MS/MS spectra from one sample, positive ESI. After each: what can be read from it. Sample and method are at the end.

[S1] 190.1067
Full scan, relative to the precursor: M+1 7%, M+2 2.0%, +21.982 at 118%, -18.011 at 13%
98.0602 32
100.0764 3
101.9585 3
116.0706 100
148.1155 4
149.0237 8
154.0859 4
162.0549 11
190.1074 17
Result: Composition C8H16NO4+; not identified further. Likely class: Carboxylic acids and derivatives. (p = 1.00). Retention time: 15.5 min. CE 35.
Assigned peaks: 190.1074 = C8H16NO4+ (precursor); 154.0859 = C8H12NO2+ (loss of 2 H2O); 116.0706 = C5H10NO2+ (loss of C3H6O2); 98.0602 = C5H8NO+ (loss of C3H8O3)

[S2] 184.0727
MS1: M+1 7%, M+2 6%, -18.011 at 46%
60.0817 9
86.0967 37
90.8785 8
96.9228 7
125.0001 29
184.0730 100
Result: Composition C5H15NO4P+; not identified further. (p = 1.00). Retention time: 15.6 min. CE 35.
Assigned peaks: 184.0730 = C5H15NO4P+ (precursor); 125.0001 = C2H6O4P+ (loss of C3H9N); 86.0967 = C5H12N+ (loss of H3PO4)

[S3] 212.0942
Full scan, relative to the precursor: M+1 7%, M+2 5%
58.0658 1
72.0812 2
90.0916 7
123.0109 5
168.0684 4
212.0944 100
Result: Composition C7H18NO4S+; not identified further. Likely class: Organic sulfonic acids and derivatives. (p = 1.00). Retention time: 15.7 min. CE 35.
Assigned peaks: 212.0944 = C7H18NO4S+ (precursor); 168.0684 = C5H14NO3S+ (loss of C2H4O); 123.0109 = C3H7O3S+ (loss of C4H11NO); 90.0916 = C4H12NO+; 72.0812 = C4H10N+; 58.0658 = C3H8N+

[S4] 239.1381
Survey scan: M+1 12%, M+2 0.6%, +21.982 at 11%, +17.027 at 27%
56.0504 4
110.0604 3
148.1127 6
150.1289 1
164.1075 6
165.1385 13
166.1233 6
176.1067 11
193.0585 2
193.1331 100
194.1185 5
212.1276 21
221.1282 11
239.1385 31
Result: Composition C12H19N2O3+; not identified further. (p = 0.98). Retention time: 15.7 min. CE 35.
Candidates for C12H18N2O3 [M+H]+, with the chance of each: O=C(O)C1C2CNCC(C2)C2CCCC(=O)N21, p=0.04; 2-amino-6-(2-formyl-5-methylpyrrol-1-yl)hexanoic acid, Cc1ccc(C=O)n1CCCCC(N)C(=O)O (in silico), p=0.04; O=C(O)C1CC2(CN1)CC1(CCCC1)NC2=O, p=0.03; none of these, p=0.89
Assigned peaks: 239.1385 = C12H19N2O3+ (precursor); 221.1282 = C12H17N2O2+ (loss of H2O); 212.1276 = C11H18NO3+ (loss of HCN); 193.1331 = C11H17N2O+ (loss of CH2O2); 176.1067 = C11H14NO+ (loss of CH5NO2); 166.1233 = C10H16NO+ (loss of C2H3NO2); 165.1385 = C10H17N2+ (loss of C2H2O3); 164.1075 = C10H14NO+ (loss of C2H5NO2); 148.1127 = C10H14N+ (loss of C2H5NO3); 56.0504 = C3H6N+

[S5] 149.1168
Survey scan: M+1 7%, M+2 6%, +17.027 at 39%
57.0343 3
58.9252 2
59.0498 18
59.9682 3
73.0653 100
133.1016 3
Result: Composition C7H17O3+; not identified further. Likely class: Organooxygen compounds. (p = 0.98). Retention time: 15.8 min. CE 35.
Assigned peaks: 73.0653 = C4H9O+ (loss of C3H8O2); 59.0498 = C3H7O+ (loss of C4H10O2)

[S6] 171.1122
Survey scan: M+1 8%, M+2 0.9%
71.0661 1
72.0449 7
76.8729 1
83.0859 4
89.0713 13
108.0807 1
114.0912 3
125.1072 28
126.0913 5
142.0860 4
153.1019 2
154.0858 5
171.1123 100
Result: Composition C8H15N2O2+; not identified further. (p = 0.99). Retention time: 15.8 min. CE 35.
Candidates for C8H14N2O2 [M+H]+, with the chance of each: 1,5-diazecane-2,6-dione, O=C1CCCCNC(=O)CCN1, p=0.10; none of these, p=0.90
Assigned peaks: 171.1123 = C8H15N2O2+ (precursor); 154.0858 = C8H12NO2+ (loss of NH3); 153.1019 = C8H13N2O+ (loss of H2O); 142.0860 = C7H12NO2+ (loss of CH3N); 126.0913 = C7H12NO+ (loss of CH3NO); 125.1072 = C7H13N2+ (loss of CH2O2); 114.0912 = C6H12NO+ (loss of C2H3NO); 89.0713 = C3H9N2O+ (loss of C5H6O); 83.0859 = C6H11+ (loss of C2H4N2O2); 72.0449 = C3H6NO+ (loss of C5H9NO)

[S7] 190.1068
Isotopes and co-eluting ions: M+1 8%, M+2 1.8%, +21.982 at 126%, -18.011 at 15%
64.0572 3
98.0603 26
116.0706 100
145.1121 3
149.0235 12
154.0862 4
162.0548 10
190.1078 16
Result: Composition C8H16NO4+; not identified further. Likely class: Carboxylic acids and derivatives. (p = 1.00). Retention time: 15.9 min. CE 35.
Assigned peaks: 190.1078 = C8H16NO4+ (precursor); 116.0706 = C5H10NO2+ (loss of C3H6O2); 98.0603 = C5H8NO+ (loss of C3H8O3)

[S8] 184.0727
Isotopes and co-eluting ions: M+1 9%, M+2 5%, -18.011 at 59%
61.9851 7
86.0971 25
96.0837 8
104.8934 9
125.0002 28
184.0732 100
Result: Composition C5H15NO4P+; not identified further. Likely class: Organic phosphoric acids and derivatives. (p = 1.00). Retention time: 16.0 min. CE 35.
Assigned peaks: 184.0732 = C5H15NO4P+ (precursor); 125.0002 = C2H6O4P+ (loss of C3H9N); 86.0971 = C5H12N+ (loss of H3PO4)

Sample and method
Source: Mus musculus
Instrument: Thermo Q Exactive Orbitrap
Material: fetal brain
Health: normal pregnancy (euglycemic)
Time: embryonic day 15
Treatment: 13C-glucose infusion of dam for 3 hours
Genotype: wild type dam
Run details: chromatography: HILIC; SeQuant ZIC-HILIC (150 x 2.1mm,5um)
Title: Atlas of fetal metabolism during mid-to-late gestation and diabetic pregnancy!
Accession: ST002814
